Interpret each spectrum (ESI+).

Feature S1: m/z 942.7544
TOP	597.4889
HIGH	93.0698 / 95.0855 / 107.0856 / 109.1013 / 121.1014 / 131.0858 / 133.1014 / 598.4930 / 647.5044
Lipid: TG 58:11 (C61H96O6, [M+NH4]+). Sum composition; the individual chains are not resolved. Observed at 26.1 min.
Peak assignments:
- 93.0698 = C7H9+
- 95.0855 = C7H11+
- 107.0856 = C8H11+
- 109.1013 = C8H13+
- 121.1014 = C9H13+
- 131.0858 = C10H11+
- 133.1014 = C10H13+
- 597.4889 = C39H65O4+
- 647.5044 = C43H67O4+

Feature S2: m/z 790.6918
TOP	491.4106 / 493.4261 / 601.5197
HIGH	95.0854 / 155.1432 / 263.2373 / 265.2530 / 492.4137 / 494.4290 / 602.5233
[M+NH4]+ of TG 46:3, C49H88O6 (rule-based lipid annotation). Sum composition; the individual chains are not resolved. Observed at 26.1 min.
Peak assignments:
- 95.0854 = C7H11+
- 155.1432 = C10H19O+
- 263.2373 = C18H31O+
- 265.2530 = C18H33O+
- 491.4106 = C31H55O4+
- 493.4261 = C31H57O4+
- 601.5197 = C39H69O4+ loss of C10H23NO2

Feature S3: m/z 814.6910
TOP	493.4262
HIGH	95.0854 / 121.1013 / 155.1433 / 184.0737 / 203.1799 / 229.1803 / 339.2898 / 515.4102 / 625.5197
triacylglycerol; TG 48:5; C51H88O6; [M+NH4]+. Observed at 26.0 min.
Peak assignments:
- 95.0854 = C7H11+
- 121.1013 = C9H13+
- 155.1433 = C10H19O+
- 203.1799 = C15H23+
- 229.1803 = C13H25O3+
- 339.2898 = C21H39O3+
- 493.4262 = C31H57O4+
- 515.4102 = C33H55O4+
- 625.5197 = C41H69O4+ loss of C10H23NO2

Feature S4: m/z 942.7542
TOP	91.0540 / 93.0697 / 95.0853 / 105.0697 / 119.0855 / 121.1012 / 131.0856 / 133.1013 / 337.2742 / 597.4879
triacylglycerol; TG 58:11; C61H96O6; [M+NH4]+. Observed at 26.2 min.
Peak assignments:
- 91.0540 = C7H7+
- 93.0697 = C7H9+
- 95.0853 = C7H11+
- 105.0697 = C8H9+
- 119.0855 = C9H11+
- 121.1012 = C9H13+
- 131.0856 = C10H11+
- 133.1013 = C10H13+
- 337.2742 = C21H37O3+
- 597.4879 = C39H65O4+

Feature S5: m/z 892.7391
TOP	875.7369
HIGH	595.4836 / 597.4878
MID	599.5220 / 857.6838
The ion is C57H98NO6+. Observed at 26.0 min.
Peak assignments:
- 595.4836 = C35H65NO6+•
- 597.4878 = C39H65O4+
- 875.7369 = C57H97NO5+•

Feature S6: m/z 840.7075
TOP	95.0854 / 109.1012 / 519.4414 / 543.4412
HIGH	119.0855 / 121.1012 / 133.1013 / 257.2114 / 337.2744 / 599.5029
Lipid: TG 50:6 (C53H90O6, [M+NH4]+). Observed at 26.1 min.
Peak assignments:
- 95.0854 = C7H11+
- 109.1012 = C8H13+
- 119.0855 = C9H11+
- 121.1012 = C9H13+
- 133.1013 = C10H13+
- 257.2114 = C15H29O3+
- 337.2744 = C21H37O3+
- 519.4414 = C33H59O4+
- 543.4412 = C35H59O4+
- 599.5029 = C39H67O4+

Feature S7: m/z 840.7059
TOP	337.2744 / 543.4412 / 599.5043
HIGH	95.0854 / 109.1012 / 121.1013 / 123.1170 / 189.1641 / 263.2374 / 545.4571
[M+NH4]+ of TG 50:6, C53H90O6 (rule-based lipid annotation). Observed at 25.9 min.
Peak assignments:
- 95.0854 = C7H11+
- 109.1012 = C8H13+
- 121.1013 = C9H13+
- 123.1170 = C9H15+
- 189.1641 = C14H21+
- 263.2374 = C18H31O+
- 337.2744 = C21H37O3+
- 543.4412 = C35H59O4+
- 545.4571 = C35H61O4+
- 599.5043 = C39H67O4+

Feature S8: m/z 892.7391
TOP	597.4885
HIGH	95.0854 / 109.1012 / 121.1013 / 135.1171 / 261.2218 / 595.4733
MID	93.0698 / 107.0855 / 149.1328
Level 3: TG 54:8 | C57H94O6 | [M+NH4]+. Observed at 26.0 min.
Peak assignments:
- 93.0698 = C7H9+
- 95.0854 = C7H11+
- 107.0855 = C8H11+
- 109.1012 = C8H13+
- 121.1013 = C9H13+
- 135.1171 = C10H15+
- 149.1328 = C11H17+
- 261.2218 = C18H29O+
- 595.4733 = C39H63O4+
- 597.4885 = C39H65O4+

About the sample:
Sample origin: Homo sapiens
Acquired on: LTQ Velos ETD
Preparation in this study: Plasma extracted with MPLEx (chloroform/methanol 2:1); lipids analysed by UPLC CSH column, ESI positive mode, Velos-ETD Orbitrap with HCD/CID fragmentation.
Method: LC-MS/MS lipidomics, positive mode
Material: blood plasma
Clinical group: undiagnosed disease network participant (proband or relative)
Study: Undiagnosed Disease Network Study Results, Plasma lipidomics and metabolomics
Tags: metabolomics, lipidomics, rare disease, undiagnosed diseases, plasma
